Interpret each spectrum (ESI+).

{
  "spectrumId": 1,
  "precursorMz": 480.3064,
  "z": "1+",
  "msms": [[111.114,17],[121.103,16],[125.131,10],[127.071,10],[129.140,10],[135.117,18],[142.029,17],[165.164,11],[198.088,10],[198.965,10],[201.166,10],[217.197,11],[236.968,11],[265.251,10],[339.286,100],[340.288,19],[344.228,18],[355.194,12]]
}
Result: Fragments are those of a lysophosphatidylethanolamine. Mass fits LPE 18:1, C23H46NO7P, as [M+H]+. Eluted at 365 s.
Peak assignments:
265.251 = C18H33O+
198.088 = C6H17NO4P+
165.164 = C12H21+
135.117 = C10H15+

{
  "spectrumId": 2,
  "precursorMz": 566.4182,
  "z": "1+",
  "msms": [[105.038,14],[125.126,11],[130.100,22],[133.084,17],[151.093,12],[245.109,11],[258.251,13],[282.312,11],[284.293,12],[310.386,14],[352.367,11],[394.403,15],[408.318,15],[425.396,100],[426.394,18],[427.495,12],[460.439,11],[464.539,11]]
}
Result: lysophosphatidylethanolamine; LPE 24:0; C29H60NO7P; [M+H]+. Eluted at 550 s.
Peak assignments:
426.394 = C26H52NO3+
425.396 = C27H53O3+
394.403 = C26H52NO+
284.293 = C18H38NO+

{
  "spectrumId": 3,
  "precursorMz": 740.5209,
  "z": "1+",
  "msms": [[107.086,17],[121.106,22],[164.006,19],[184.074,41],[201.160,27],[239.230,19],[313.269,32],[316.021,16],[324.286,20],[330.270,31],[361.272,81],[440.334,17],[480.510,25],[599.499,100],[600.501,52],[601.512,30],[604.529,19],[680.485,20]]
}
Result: The ion is C41H75NO8P+. Class: Glycerophospholipids. Eluted at 555 s.
Peak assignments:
604.529 = C38H70NO4+
600.501 = C38H66NO4+
599.499 = C39H67O4+
480.510 = C32H66NO+
440.334 = C25H46NO5+
361.272 = C23H37O3+
107.086 = C8H11+

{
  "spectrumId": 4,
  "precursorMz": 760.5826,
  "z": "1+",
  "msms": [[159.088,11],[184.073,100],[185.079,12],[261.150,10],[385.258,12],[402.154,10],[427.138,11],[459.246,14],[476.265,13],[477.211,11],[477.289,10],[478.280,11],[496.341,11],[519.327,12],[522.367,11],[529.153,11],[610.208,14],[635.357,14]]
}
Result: Fragments are those of a phosphatidylcholine. Mass fits PC 34:1, C42H82NO8P, as [M+H]+. Eluted at 373 s.
Peak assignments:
496.341 = C24H51NO7P+

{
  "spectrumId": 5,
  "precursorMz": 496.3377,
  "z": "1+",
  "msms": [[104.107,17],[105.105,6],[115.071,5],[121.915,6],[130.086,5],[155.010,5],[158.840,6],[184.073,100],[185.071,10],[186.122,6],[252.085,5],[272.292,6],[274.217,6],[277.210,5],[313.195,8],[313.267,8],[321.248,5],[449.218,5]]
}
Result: Level 3: LPC 16:0 | C24H50NO7P | [M+H]+. Branching and the place of the chain on the backbone are not determined. Eluted at 356 s.
Peak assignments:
155.010 = C3H8O5P+
130.086 = C6H12NO2+
104.107 = C5H14NO+

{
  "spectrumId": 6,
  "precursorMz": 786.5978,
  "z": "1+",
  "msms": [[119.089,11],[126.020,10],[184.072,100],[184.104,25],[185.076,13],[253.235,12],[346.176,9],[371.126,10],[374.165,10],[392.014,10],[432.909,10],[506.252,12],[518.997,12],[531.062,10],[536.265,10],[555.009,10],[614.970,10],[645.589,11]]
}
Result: Fragments are those of a phosphatidylcholine. Mass fits PC 36:2, C44H84NO8P, as [M+H]+. Eluted at 288 s.
Peak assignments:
346.176 = C16H29NO5P+

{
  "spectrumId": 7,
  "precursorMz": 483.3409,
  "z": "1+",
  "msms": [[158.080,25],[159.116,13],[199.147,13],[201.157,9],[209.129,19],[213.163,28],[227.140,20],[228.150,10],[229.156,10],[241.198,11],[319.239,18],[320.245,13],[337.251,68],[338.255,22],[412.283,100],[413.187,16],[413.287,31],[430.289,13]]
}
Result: Formula C26H43NO6, ion [M+NH4]+. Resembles glycocholic acid (CC(CCC(=O)NCC(=O)O)C1CCC2C3C(O)CC4CC(O)CCC4(C)C3CC(O)C12C) but not peak for peak; possibly an isomer. (Steroids and steroid derivatives). Eluted at 269 s.
Peak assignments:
412.283 = C26H38NO3+ (H9NO3 lost)
337.251 = C24H33O+
320.245 = C19H32N2O2+•
319.239 = C19H31N2O2+
229.156 = C11H21N2O3+
227.140 = C11H19N2O3+
213.163 = C16H21+
209.129 = C11H17N2O2+
199.147 = C15H19+
159.116 = C12H15+

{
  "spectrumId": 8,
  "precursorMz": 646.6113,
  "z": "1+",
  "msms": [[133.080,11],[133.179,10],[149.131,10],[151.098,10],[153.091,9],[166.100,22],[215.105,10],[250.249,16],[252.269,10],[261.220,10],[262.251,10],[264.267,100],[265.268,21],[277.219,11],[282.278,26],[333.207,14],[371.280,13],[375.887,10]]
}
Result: [M+H]+ of Cer 18:1;O2/24:2, C42H79NO3 (rule-based lipid annotation). Eluted at 596 s.
Peak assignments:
282.278 = C18H36NO+
264.267 = C18H34N+
262.251 = C18H32N+
261.220 = C18H29O+
252.269 = C17H34N+
166.100 = C10H14O2+•
153.091 = C9H13O2+
149.131 = C11H17+

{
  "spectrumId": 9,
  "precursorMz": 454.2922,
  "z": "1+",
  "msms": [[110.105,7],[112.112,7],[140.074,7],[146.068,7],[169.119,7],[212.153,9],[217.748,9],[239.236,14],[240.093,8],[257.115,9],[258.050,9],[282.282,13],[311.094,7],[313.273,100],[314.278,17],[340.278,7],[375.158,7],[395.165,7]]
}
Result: lysophosphatidylethanolamine; LPE 16:0; C21H44NO7P; [M+H]+. The spectrum gives chain length, not branching or attachment site. Eluted at 374 s.
Peak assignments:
313.273 = C19H37O3+
257.115 = C9H22O6P+
239.236 = C16H31O+
112.112 = C7H14N+

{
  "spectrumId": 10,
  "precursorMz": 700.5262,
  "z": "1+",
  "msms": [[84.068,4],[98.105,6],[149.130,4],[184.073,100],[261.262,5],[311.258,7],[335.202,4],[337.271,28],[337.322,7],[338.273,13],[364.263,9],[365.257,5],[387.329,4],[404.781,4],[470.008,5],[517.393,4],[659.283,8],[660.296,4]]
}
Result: Ion formula probably C39H75NO7P+. Class: Glycerophospholipids. Eluted at 482 s.
Peak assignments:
364.263 = C25H34NO+
335.202 = C23H27O2+
311.258 = C19H35O3+

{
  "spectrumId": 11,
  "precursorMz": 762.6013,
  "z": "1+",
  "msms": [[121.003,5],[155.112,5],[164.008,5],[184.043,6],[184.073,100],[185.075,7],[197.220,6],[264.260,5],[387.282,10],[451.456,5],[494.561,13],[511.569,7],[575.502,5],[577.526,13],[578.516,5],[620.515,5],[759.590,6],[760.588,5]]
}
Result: PC 34:0, C42H84NO8P, [M+H]+; phosphatidylcholine by its class-specific fragments. Only the total of carbons and double bonds is known. Eluted at 600 s.
Peak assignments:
578.516 = C36H68NO4+

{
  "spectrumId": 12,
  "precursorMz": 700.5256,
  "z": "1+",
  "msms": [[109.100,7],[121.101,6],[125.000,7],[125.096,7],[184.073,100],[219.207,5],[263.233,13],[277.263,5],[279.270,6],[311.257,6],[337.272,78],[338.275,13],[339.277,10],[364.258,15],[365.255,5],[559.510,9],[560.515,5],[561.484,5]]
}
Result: The ion is C39H75NO7P+. Class: Glycerophospholipids. Eluted at 516 s.
Peak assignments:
561.484 = C36H65O4+
560.515 = C33H71NO3P+
559.510 = C37H67O3+
364.258 = C18H39NO4P+
337.272 = C21H37O3+
311.257 = C19H35O3+
279.270 = C19H35O+
125.096 = C8H13O+
125.000 = C2H6O4P+
121.101 = C9H13+

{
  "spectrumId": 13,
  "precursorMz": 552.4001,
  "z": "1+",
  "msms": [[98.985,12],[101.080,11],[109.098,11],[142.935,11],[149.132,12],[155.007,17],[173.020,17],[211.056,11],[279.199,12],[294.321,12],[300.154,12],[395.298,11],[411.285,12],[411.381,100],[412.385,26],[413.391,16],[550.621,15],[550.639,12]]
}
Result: Level 3: LPE 23:0 | C28H58NO7P | [M+H]+. Eluted at 517 s.
Peak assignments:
411.381 = C26H51O3+
411.285 = C20H44O6P+
279.199 = C20H25N+•
173.020 = C3H10O6P+
149.132 = C11H17+
98.985 = H4O4P+

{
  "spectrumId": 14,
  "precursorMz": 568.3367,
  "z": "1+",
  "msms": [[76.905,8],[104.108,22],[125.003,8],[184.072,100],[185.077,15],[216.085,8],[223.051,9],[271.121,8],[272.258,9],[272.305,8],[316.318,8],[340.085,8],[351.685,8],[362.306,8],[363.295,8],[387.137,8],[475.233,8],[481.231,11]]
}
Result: [M+H]+ of LPC 22:6, C30H50NO7P (rule-based lipid annotation). Eluted at 365 s.
Peak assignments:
362.306 = C23H40NO2+
272.258 = C16H34NO2+
223.051 = C11H12O3P+
104.108 = C5H14NO+

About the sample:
Source given for the study: Pseudomonas aeruginosa group
Mass spectrometer: maXis
Sample metadata: material: sputum culture in artificial CF medium; setting: pH 8
Data set: WinCF pH Experiments
Tags: cystic fibrosis
